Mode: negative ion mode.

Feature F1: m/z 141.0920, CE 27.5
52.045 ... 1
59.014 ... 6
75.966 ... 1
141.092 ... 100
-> Ion C8H13O2-, likely [M-H]- of C8H14O2; structure open. Confidence 0.94.
Peaks:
  59.014: C2H3O2- loss of C6H10
  141.092: C8H13O2- precursor

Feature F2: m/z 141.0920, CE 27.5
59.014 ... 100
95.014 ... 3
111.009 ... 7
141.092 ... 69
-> Ion C8H13O2-, likely [M-H]- of C8H14O2; structure open. Confidence 0.99.
Peaks:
  59.014: C2H3O2- loss of C6H10
  141.092: C8H13O2- precursor

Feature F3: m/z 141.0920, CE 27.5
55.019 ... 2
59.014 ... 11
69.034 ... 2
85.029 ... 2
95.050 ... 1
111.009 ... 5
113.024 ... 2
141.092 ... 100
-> Ion C8H13O2-, likely [M-H]- of C8H14O2; structure open. Confidence 0.97.
Peaks:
  55.019: C3H3O- loss of C5H10O
  59.014: C2H3O2- loss of C6H10
  69.034: C4H5O- loss of C4H8O
  85.029: C4H5O2- loss of C4H8
  95.050: C6H7O- loss of C2H6O
  141.092: C8H13O2- precursor

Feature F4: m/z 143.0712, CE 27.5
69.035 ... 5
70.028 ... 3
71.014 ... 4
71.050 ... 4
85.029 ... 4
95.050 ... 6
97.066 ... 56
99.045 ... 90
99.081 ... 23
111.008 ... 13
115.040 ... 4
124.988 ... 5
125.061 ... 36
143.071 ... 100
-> The ion is C7H11O3-. Confidence 1.00.
Peaks:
  69.035: C4H5O- loss of C3H6O2
  71.014: C3H3O2- loss of C4H8O
  71.050: C4H7O- loss of C3H4O2
  85.029: C4H5O2- loss of C3H6O
  95.050: C6H7O- loss of CH4O2
  97.066: C6H9O- loss of CH2O2
  99.045: C5H7O2- loss of C2H4O
  99.081: C6H11O- loss of CO2
  115.040: C5H7O3- loss of C2H4
  125.061: C7H9O2- loss of H2O
  143.071: C7H11O3- precursor

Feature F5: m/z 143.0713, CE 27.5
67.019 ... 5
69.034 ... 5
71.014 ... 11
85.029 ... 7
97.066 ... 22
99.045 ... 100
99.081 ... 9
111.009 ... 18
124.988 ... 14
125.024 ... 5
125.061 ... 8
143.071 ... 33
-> The ion is C7H11O3-. Confidence 1.00.
Peaks:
  67.019: C4H3O- loss of C3H8O2
  69.034: C4H5O- loss of C3H6O2
  71.014: C3H3O2- loss of C4H8O
  85.029: C4H5O2- loss of C3H6O
  97.066: C6H9O- loss of CH2O2
  99.045: C5H7O2- loss of C2H4O
  99.081: C6H11O- loss of CO2
  125.061: C7H9O2- loss of H2O
  143.071: C7H11O3- precursor

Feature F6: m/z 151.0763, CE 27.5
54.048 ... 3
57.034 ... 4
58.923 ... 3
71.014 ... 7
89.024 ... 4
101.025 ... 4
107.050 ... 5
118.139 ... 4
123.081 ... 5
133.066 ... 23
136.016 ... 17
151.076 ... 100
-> The ion is C9H11O2-. Confidence 0.99.
Peaks:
  57.034: C3H5O- loss of C6H6O
  71.014: C3H3O2- loss of C6H8
  107.050: C7H7O- loss of C2H4O
  123.081: C8H11O- loss of CO
  133.066: C9H9O- loss of H2O
  151.076: C9H11O2- precursor

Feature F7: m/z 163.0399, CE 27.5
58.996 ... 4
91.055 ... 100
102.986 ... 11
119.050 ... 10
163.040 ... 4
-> The ion is C9H7O3-. Confidence 1.00.
Peaks:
  91.055: C7H7- loss of C2O3
  119.050: C8H7O- loss of CO2
  163.040: C9H7O3- precursor

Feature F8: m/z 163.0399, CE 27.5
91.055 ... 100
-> The ion is C9H7O3-. Confidence 1.00.
Peaks:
  91.055: C7H7- loss of C2O3

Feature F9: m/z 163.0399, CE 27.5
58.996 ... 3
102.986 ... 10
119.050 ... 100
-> The ion is C9H7O3-. Confidence 1.00.
Peaks:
  119.050: C8H7O- loss of CO2

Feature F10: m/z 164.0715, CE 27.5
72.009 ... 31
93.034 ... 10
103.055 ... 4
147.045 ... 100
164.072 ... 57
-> The ion is C9H10NO2-. Likely class: Carboxylic acids and derivatives. Confidence 1.00.
Peaks:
  72.009: C2H2NO2- loss of C7H8
  93.034: C6H5O- loss of C3H5NO
  103.055: C8H7- loss of CH3NO2
  147.045: C9H7O2- loss of NH3
  164.072: C9H10NO2- precursor

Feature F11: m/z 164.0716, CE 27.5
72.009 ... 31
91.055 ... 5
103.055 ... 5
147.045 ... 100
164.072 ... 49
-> The ion is C9H10NO2-. Likely class: Carboxylic acids and derivatives. Confidence 1.00.
Peaks:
  72.009: C2H2NO2- loss of C7H8
  91.055: C7H7- loss of C2H3NO2
  103.055: C8H7- loss of CH3NO2
  147.045: C9H7O2- loss of NH3
  164.072: C9H10NO2- precursor

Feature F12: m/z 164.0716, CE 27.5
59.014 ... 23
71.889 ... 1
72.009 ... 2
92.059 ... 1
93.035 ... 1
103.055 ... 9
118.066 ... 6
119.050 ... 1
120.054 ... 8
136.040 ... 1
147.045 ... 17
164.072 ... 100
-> The ion is C9H10NO2-. Confidence 1.00.
Peaks:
  59.014: C2H3O2- loss of C7H7N
  72.009: C2H2NO2- loss of C7H8
  93.035: C6H5O- loss of C3H5NO
  103.055: C8H7- loss of CH3NO2
  118.066: C8H8N- loss of CH2O2
  119.050: C8H7O- loss of CH3NO
  136.040: C7H6NO2- loss of C2H4
  147.045: C9H7O2- loss of NH3
  164.072: C9H10NO2- precursor

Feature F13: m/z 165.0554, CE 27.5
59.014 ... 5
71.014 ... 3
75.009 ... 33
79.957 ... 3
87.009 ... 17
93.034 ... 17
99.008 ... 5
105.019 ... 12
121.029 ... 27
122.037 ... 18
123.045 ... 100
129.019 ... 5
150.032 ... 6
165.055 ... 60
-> The ion is C9H9O3-. Confidence 1.00.
Peaks:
  59.014: C2H3O2- loss of C7H6O
  75.009: C2H3O3- loss of C7H6
  87.009: C3H3O3- loss of C6H6
  93.034: C6H5O- loss of C3H4O2
  99.008: C4H3O3- loss of C5H6
  121.029: C7H5O2- loss of C2H4O
  122.037: C7H6O2-•
  123.045: C7H7O2- loss of C2H2O
  165.055: C9H9O3- precursor

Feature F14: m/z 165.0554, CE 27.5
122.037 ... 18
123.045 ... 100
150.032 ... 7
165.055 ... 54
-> The ion is C9H9O3-. Confidence 1.00.
Peaks:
  122.037: C7H6O2-•
  123.045: C7H7O2- loss of C2H2O
  165.055: C9H9O3- precursor

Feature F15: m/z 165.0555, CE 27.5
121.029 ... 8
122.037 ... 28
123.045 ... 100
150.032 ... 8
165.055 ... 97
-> The ion is C9H9O3-. Confidence 1.00.
Peaks:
  121.029: C7H5O2- loss of C2H4O
  122.037: C7H6O2-•
  123.045: C7H7O2- loss of C2H2O
  165.055: C9H9O3- precursor

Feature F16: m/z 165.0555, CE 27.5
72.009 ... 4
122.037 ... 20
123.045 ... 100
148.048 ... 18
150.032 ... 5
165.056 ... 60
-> The ion is C9H9O3-. Confidence 1.00.
Peaks:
  122.037: C7H6O2-•
  123.045: C7H7O2- loss of C2H2O
  165.056: C9H9O3- precursor

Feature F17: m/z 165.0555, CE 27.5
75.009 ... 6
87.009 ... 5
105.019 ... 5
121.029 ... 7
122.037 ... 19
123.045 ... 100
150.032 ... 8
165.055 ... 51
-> The ion is C9H9O3-. Confidence 1.00.
Peaks:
  75.009: C2H3O3- loss of C7H6
  87.009: C3H3O3- loss of C6H6
  121.029: C7H5O2- loss of C2H4O
  122.037: C7H6O2-•
  123.045: C7H7O2- loss of C2H2O
  165.055: C9H9O3- precursor

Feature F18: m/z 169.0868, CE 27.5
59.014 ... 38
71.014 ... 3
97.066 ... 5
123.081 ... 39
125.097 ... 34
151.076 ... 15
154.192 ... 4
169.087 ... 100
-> Tentative composition C9H13O3-. Confidence 0.79.
Peaks:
  59.014: C2H3O2- loss of C7H10O
  71.014: C3H3O2- loss of C6H10O
  97.066: C6H9O- loss of C3H4O2
  123.081: C8H11O- loss of CH2O2
  125.097: C8H13O- loss of CO2
  151.076: C9H11O2- loss of H2O
  169.087: C9H13O3- precursor

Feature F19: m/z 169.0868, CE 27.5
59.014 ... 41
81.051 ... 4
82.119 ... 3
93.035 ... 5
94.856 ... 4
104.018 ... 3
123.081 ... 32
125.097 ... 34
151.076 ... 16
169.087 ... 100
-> Tentative composition C9H13O3-. Confidence 0.79.
Peaks:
  59.014: C2H3O2- loss of C7H10O
  93.035: C6H5O- loss of C3H8O2
  123.081: C8H11O- loss of CH2O2
  125.097: C8H13O- loss of CO2
  151.076: C9H11O2- loss of H2O
  169.087: C9H13O3- precursor

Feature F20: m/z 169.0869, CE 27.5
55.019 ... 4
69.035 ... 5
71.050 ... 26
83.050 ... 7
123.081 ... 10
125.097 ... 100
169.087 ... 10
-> Level 4: C9H13O3-.
Peaks:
  55.019: C3H3O- loss of C6H10O2
  69.035: C4H5O- loss of C5H8O2
  71.050: C4H7O- loss of C5H6O2
  83.050: C5H7O- loss of C4H6O2
  123.081: C8H11O- loss of CH2O2
  125.097: C8H13O- loss of CO2
  169.087: C9H13O3- precursor

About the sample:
Study organism: Selaginella moellendorffii
Mass spectrometer: Q Exactive
Title: Reference metabolome of Selaginella moellendorffii, several tissues, redundant spectra removed
